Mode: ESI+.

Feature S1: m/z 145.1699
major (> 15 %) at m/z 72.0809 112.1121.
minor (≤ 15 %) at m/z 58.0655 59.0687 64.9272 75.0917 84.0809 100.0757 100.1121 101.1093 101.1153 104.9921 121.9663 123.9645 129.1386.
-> Composition C8H21N2+; not identified further. Estimated probability 1.00. RT = 0.1 min Collision energy 40.
Assigned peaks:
  m/z 58.0655 C3H8N+ (C5H13N lost)
  m/z 72.0809 C4H10N+ (C4H11N lost)
  m/z 75.0917 C3H11N2+ (C5H10 lost)
  m/z 100.1121 C6H14N+ (C2H7N lost)
  m/z 129.1386 C7H17N2+ (CH4 lost)

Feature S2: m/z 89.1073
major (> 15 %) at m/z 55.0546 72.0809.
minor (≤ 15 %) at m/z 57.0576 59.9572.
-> Likely formula C4H12N2 ([M+H]+, ion C4H13N2+). Likely class: Organonitrogen compounds. Estimated probability 0.98. RT = 0.2 min Collision energy 40.
Structure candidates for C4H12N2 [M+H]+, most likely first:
  Putrescine, NCCCCN 0.30
  N'-methylpropane-1,3-diamine, CNCCCN 0.13
  1,2-diamino-2-methylpropane, CC(C)(N)CN 0.09
  something else 0.48
Assigned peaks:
  m/z 72.0809 C4H10N+ (NH3 lost)

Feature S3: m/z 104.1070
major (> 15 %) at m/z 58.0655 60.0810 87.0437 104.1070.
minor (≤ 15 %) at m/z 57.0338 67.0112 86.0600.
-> Composition C5H14NO+; not identified further. Likely class: Organonitrogen compounds. Estimated probability 1.00. RT = 0.2 min Collision energy 40.
Assigned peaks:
  m/z 57.0338 C3H5O+ (C2H9N lost)
  m/z 58.0655 C3H8N+ (C2H6O lost)
  m/z 60.0810 C3H10N+ (C2H4O lost)
  m/z 104.1070 C5H14NO+ (precursor)

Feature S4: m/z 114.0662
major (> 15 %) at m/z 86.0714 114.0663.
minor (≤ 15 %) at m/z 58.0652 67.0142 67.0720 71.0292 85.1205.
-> Likely formula C4H7N3O ([M+H]+, ion C4H8N3O+). Estimated probability 0.94. RT = 1.7 min Collision energy 40.
Structure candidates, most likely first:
  Creatinine, CN1CC(=O)NC1=N as [M+H]+ 0.35
  5,6-dihydro-2H-1,2,4-triazine-1-carbaldehyde, O=CN1CCN=CN1 as [M+H]+ 0.06
  Creatine, CN(CC(=O)O)C(=N)N as [M+H-H2O]+ 0.06
  something else 0.53
Assigned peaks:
  m/z 58.0652 C3H8N+ (CN2O lost)
  m/z 86.0714 C3H8N3+ (CO lost)
  m/z 114.0663 C4H8N3O+ (precursor)

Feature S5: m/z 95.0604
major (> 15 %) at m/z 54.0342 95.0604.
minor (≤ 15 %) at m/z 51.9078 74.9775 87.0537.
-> Composition C5H7N2+; not identified further. Estimated probability 0.98. RT = 1.8 min Collision energy 40.
Assigned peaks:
  m/z 54.0342 C3H4N+ (C2H3N lost)
  m/z 95.0604 C5H7N2+ (precursor)

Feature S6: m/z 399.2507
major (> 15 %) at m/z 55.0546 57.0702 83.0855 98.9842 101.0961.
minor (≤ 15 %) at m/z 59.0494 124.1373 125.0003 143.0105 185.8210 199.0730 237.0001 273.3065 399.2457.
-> Neutral formula C18H39O7P ([M+H]+); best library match Tri(butoxyethyl)phosphate, SMILES CCCCOCCOP(=O)(OCCOCCCC)OCCOCCCC. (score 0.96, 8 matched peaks). RT = 3.0 min Collision energy 40.
Assigned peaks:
  m/z 55.0546 C4H7+
  m/z 57.0702 C4H9+
  m/z 59.0494 C3H7O+
  m/z 83.0855 C6H11+
  m/z 98.9842 H4O4P+
  m/z 101.0961 C6H13O+
  m/z 125.0003 C2H6O4P+
  m/z 143.0105 C2H8O5P+
  m/z 199.0730 C6H16O5P+

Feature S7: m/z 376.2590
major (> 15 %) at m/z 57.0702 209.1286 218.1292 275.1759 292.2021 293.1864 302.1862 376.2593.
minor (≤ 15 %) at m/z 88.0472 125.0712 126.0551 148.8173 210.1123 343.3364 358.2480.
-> Composition C21H34N3O3+; not identified further. Estimated probability 0.97. RT = 3.1 min Collision energy 40.
Assigned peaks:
  m/z 57.0702 C4H9+
  m/z 125.0712 C6H9N2O+
  m/z 126.0551 C6H8NO2+
  m/z 209.1286 C11H17N2O2+
  m/z 210.1123 C11H16NO3+
  m/z 218.1292 C12H16N3O+
  m/z 275.1759 C16H23N2O2+
  m/z 292.2021 C16H26N3O2+ (C5H8O lost)
  m/z 293.1864 C16H25N2O3+ (C5H9N lost)
  m/z 302.1862 C17H24N3O2+ (C4H10O lost)
  m/z 358.2480 C21H32N3O2+ (H2O lost)
  m/z 376.2593 C21H34N3O3+ (precursor)

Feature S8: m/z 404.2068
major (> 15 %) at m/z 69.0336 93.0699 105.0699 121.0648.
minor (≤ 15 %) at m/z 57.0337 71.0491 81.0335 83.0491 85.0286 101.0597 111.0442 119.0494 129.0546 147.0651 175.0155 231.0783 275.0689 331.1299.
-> Likely formula C22H26O6 ([M+NH4]+, ion C22H30NO6+). Estimated probability 0.97. RT = 3.2 min Collision energy 40.
Structure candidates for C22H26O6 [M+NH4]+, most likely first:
  Cc1ccc(C2OC3COC(c4ccc(C)cc4)OC3C(C(O)CO)O2)cc1 0.41
  Cc1ccc(C2OCC(C(O)C(O)C3COC(c4ccc(C)cc4)O3)O2)cc1 0.09
  Cc1ccccc1C1OC2COC(c3ccccc3C)OC2C(C(O)CO)O1 0.04
  Cc1ccc(C2OCC(C3OC(c4ccc(C)cc4)OC3C(O)CO)O2)cc1 0.03
  something else 0.43
Assigned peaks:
  m/z 69.0336 C4H5O+
  m/z 83.0491 C5H7O+
  m/z 85.0286 C4H5O2+
  m/z 93.0699 C7H9+
  m/z 105.0699 C8H9+
  m/z 111.0442 C6H7O2+
  m/z 121.0648 C8H9O+
  m/z 129.0546 C6H9O3+

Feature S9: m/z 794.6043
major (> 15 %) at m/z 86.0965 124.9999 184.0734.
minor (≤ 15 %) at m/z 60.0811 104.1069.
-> Level 3: PC O-38:5 | C46H84NO7P | [M+H]+. RT = 3.6 min Collision energy 40.
Assigned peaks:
  m/z 60.0811 C3H10N+
  m/z 86.0965 C5H12N+
  m/z 124.9999 C2H6O4P+
  m/z 184.0734 C5H15NO4P+

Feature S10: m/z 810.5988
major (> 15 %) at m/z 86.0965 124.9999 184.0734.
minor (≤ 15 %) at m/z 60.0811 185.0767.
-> PC 38:4, C46H84NO8P, [M+H]+; phosphatidylcholine by its class-specific fragments. RT = 3.6 min Collision energy 40.
Assigned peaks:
  m/z 60.0811 C3H10N+
  m/z 86.0965 C5H12N+
  m/z 124.9999 C2H6O4P+
  m/z 184.0734 C5H15NO4P+

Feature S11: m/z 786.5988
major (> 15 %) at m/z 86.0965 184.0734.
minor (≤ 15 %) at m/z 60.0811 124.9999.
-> Fragments are those of a phosphatidylcholine. Mass fits PC 36:2, C44H84NO8P, as [M+H]+. Only the total of carbons and double bonds is known. RT = 3.8 min Collision energy 40.
Assigned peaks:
  m/z 60.0811 C3H10N+
  m/z 86.0965 C5H12N+
  m/z 124.9999 C2H6O4P+
  m/z 184.0734 C5H15NO4P+

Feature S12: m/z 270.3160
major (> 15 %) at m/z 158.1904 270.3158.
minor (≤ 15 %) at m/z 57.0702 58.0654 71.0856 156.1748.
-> Composition C18H40N+; not identified further. Likely class: Organonitrogen compounds. Estimated probability 1.00. RT = 3.9 min Collision energy 40.
Assigned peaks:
  m/z 57.0702 C4H9+
  m/z 58.0654 C3H8N+
  m/z 71.0856 C5H11+
  m/z 156.1748 C10H22N+
  m/z 158.1904 C10H24N+
  m/z 270.3158 C18H40N+ (precursor)

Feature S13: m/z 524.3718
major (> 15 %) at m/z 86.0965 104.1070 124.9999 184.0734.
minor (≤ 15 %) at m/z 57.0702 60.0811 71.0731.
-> [M+H]+ of LPC 18:0, C26H54NO7P (rule-based lipid annotation). RT = 3.9 min Collision energy 40.
Assigned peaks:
  m/z 60.0811 C3H10N+
  m/z 86.0965 C5H12N+
  m/z 104.1070 C5H14NO+
  m/z 124.9999 C2H6O4P+
  m/z 184.0734 C5H15NO4P+

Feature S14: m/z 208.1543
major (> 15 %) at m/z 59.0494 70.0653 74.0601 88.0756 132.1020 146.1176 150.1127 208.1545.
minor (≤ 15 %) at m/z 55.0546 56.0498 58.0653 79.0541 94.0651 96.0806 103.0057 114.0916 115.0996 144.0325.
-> Composition C9H22NO4+; not identified further. Estimated probability 1.00. RT = 5.5 min Collision energy 40.
Structure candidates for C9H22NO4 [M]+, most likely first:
  tris(2-hydroxyethyl)-(2-hydroxypropyl)azanium, CC(O)C[N+](CCO)(CCO)CCO 0.19
  something else 0.81
Assigned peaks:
  m/z 59.0494 C3H7O+
  m/z 70.0653 C4H8N+
  m/z 74.0601 C3H8NO+
  m/z 88.0756 C4H10NO+
  m/z 96.0806 C6H10N+
  m/z 114.0916 C6H12NO+ (C3H10O3 lost)
  m/z 132.1020 C6H14NO2+ (C3H8O2 lost)
  m/z 146.1176 C7H16NO2+ (C2H6O2 lost)
  m/z 150.1127 C6H16NO3+ (C3H6O lost)
  m/z 208.1545 C9H22NO4+ (precursor)

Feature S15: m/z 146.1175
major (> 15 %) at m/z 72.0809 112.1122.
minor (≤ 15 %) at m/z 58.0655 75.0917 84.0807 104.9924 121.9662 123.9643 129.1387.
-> Composition C7H16NO2+; not identified further. Estimated probability 1.00. RT = 5.5 min Collision energy 40.
Assigned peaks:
  m/z 58.0655 C3H8N+ (C4H8O2 lost)
  m/z 72.0809 C4H10N+ (C3H6O2 lost)
  m/z 84.0807 C5H10N+ (C2H6O2 lost)

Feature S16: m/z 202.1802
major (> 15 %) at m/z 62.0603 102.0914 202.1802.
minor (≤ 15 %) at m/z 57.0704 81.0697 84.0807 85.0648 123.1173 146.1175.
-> Putatively 4-Hydroxy-1-(2-hydroxyethyl)-2,2,6,6-tetramethylpiperidine (C11H23NO2, [M+H]+): CC1(C)CC(O)CC(C)(C)N1CCO. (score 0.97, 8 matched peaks). RT = 5.8 min Collision energy 40.
Assigned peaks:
  m/z 62.0603 C2H8NO+
  m/z 81.0697 C6H9+
  m/z 84.0807 C5H10N+ tetrahydropyridinium (piperidine type)
  m/z 85.0648 C5H9O+
  m/z 102.0914 C5H12NO+
  m/z 123.1173 C9H15+ (C2H9NO2 lost)
  m/z 146.1175 C7H16NO2+ (C4H8 lost)
  m/z 202.1802 C11H24NO2+ (precursor)

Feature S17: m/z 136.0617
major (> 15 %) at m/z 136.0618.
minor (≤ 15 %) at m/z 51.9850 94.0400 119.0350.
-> Composition C5H6N5+; not identified further. Estimated probability 1.00. RT = 6.4 min Collision energy 40.
Assigned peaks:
  m/z 94.0400 C4H4N3+ (CH2N2 lost)
  m/z 119.0350 C5H3N4+ (NH3 lost)
  m/z 136.0618 C5H6N5+ (precursor)

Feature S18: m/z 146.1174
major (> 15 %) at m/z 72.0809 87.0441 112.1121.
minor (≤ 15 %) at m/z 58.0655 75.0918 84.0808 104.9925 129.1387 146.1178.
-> Composition C7H16NO2+; not identified further. Estimated probability 1.00. RT = 6.5 min Collision energy 40.
Assigned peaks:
  m/z 58.0655 C3H8N+ (C4H8O2 lost)
  m/z 72.0809 C4H10N+ (C3H6O2 lost)
  m/z 84.0808 C5H10N+ (C2H6O2 lost)
  m/z 87.0441 C4H7O2+ (C3H9N lost)
  m/z 146.1178 C7H16NO2+ (precursor)

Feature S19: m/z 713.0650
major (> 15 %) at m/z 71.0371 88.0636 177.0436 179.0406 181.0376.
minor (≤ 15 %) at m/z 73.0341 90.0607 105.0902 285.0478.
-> No confident match or formula. RT = 7.0 min Collision energy 40.

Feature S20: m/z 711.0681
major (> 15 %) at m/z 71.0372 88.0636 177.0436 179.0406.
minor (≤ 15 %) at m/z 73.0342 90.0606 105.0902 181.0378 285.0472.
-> No annotation. RT = 7.2 min Collision energy 40.

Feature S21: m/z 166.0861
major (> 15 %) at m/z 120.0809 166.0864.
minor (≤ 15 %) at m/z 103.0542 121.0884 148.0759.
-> Composition C9H12NO2+; not identified further. Estimated probability 1.00. RT = 7.8 min Collision energy 40.
Assigned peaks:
  m/z 103.0542 C8H7+ (CH5NO2 lost)
  m/z 120.0809 C8H10N+ (CH2O2 lost)
  m/z 121.0884 C8H11N+•
  m/z 166.0864 C9H12NO2+ (precursor)

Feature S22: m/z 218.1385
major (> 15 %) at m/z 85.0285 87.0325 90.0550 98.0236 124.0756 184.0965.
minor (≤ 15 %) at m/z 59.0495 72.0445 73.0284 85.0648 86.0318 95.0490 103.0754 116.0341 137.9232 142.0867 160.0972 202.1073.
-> Composition C10H20NO4+; not identified further. Estimated probability 1.00. RT = 8.0 min Collision energy 40.
Assigned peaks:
  m/z 59.0495 C3H7O+
  m/z 72.0445 C3H6NO+
  m/z 73.0284 C3H5O2+
  m/z 85.0285 C4H5O2+
  m/z 85.0648 C5H9O+
  m/z 90.0550 C3H8NO2+
  m/z 95.0490 C6H7O+
  m/z 98.0236 C4H4NO2+
  m/z 103.0754 C5H11O2+
  m/z 116.0341 C4H6NO3+
  m/z 124.0756 C7H10NO+ (C3H10O3 lost)
  m/z 142.0867 C7H12NO2+ (C3H8O2 lost)
  m/z 184.0965 C9H14NO3+ (CH6O lost)
  m/z 202.1073 C9H16NO4+ (CH4 lost)

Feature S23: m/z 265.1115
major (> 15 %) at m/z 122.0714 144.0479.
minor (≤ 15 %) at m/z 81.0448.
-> Composition C12H17N4OS+; not identified further. Estimated probability 1.00. RT = 8.4 min Collision energy 40.
Assigned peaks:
  m/z 81.0448 C4H5N2+
  m/z 122.0714 C6H8N3+
  m/z 144.0479 C6H10NOS+

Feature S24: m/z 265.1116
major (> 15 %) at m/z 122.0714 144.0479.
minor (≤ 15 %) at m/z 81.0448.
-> Composition C12H17N4OS+; not identified further. Likely class: Diazines. Estimated probability 1.00. RT = 8.7 min Collision energy 40.
Assigned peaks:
  m/z 81.0448 C4H5N2+
  m/z 122.0714 C6H8N3+
  m/z 144.0479 C6H10NOS+

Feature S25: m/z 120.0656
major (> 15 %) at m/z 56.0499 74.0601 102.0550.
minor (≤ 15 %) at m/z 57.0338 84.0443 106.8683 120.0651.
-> Likely formula C4H9NO3 ([M+H]+, ion C4H10NO3+). Likely class: Carboxylic acids and derivatives. Estimated probability 1.00. RT = 9.9 min Collision energy 40.
Assigned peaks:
  m/z 56.0499 C3H6N+ (CH2O2 + H2O lost)
  m/z 74.0601 C3H8NO+ (CH2O2 lost)
  m/z 102.0550 C4H8NO2+ (H2O lost)
  m/z 120.0651 C4H10NO3+ (precursor)

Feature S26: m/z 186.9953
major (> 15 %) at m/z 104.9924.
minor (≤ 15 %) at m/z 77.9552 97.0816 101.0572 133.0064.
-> Not annotated. RT = 10.1 min Collision energy 40.

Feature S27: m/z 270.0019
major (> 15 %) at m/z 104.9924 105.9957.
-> Unknown. RT = 10.3 min Collision energy 40.

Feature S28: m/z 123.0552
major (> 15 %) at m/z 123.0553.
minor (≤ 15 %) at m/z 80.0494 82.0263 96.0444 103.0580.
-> Composition C6H7N2O+; not identified further. Estimated probability 1.00. RT = 10.7 min Collision energy 40.
Assigned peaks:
  m/z 80.0494 C5H6N+ (HNCO lost)
  m/z 96.0444 C5H6NO+ (HCN lost)
  m/z 123.0553 C6H7N2O+ (precursor)

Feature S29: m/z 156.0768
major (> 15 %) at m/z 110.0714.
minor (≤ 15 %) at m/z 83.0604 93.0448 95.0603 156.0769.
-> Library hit: histidine; C6H9N3O2; [M+H]+; NC(Cc1cnc[nH]1)C(=O)O. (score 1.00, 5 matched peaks). RT = 11.5 min Collision energy 40.
Assigned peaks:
  m/z 83.0604 C4H7N2+ (C2H3NO2 lost)
  m/z 93.0448 C5H5N2+ (CH5NO2 lost)
  m/z 95.0603 C5H7N2+ (CH3NO2 lost)
  m/z 110.0714 C5H8N3+ histidine immonium
  m/z 156.0769 C6H10N3O2+ (precursor)

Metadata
Organism: Mus musculus
Instrument: Thermo Q Exactive Plus Orbitrap
Genotype: wild type
Treatment: untreated
Material: bone marrow-derived macrophages
This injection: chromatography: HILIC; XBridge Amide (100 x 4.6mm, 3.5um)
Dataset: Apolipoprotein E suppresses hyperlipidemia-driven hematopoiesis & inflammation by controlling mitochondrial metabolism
